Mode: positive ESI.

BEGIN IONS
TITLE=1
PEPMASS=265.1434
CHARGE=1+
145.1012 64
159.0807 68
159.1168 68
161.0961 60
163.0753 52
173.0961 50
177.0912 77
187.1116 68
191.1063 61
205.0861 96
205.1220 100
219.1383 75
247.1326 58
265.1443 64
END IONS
Composition C15H21O4+; not identified further. Eluted at 6.1 min.

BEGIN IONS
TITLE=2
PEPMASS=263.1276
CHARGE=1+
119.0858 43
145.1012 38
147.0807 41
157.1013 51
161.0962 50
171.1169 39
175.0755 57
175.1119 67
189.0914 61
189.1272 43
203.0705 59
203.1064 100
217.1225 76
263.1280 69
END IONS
Composition C15H19O4+; not identified further. Eluted at 6.1 min.

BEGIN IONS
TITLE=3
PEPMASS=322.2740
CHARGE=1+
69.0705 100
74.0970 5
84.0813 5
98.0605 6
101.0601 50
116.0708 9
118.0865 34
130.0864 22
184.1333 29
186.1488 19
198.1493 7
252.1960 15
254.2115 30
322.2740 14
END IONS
Peaks explained: 118.0865 C5H12NO2+, 101.0601 C5H9O2+, 69.0705 C5H9+. Likely formula C20H35NO2 ([M+H]+, ion C20H36NO2+). Eluted at 6.1 min.

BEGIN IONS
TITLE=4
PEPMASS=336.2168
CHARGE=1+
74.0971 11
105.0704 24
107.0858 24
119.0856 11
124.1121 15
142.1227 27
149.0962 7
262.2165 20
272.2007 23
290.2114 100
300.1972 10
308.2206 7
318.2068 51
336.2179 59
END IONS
Composition C19H30NO4+; not identified further. Eluted at 6.1 min.

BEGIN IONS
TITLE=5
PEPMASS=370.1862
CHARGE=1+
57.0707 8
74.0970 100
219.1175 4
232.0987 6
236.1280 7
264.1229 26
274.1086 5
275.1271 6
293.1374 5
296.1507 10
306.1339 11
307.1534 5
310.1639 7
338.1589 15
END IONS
Fragments: 306.1339 C16H20NO5+, 296.1507 C15H22NO5+, 264.1229 C14H18NO4+, 57.0707 C4H9+. Composition C18H28NO7+; not identified further. Eluted at 6.1 min.

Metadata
Source given for the study: environmental samples
Instrument: Q Exactive HF
Study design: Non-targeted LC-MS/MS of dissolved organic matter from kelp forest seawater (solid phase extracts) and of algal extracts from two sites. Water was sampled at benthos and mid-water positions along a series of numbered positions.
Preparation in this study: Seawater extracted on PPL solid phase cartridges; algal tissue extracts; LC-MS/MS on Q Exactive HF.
Sample metadata: extract: PPL solid phase extraction; material: seawater dissolved organic matter; water position: Mid_water; setting: kelp forest site 1
Title: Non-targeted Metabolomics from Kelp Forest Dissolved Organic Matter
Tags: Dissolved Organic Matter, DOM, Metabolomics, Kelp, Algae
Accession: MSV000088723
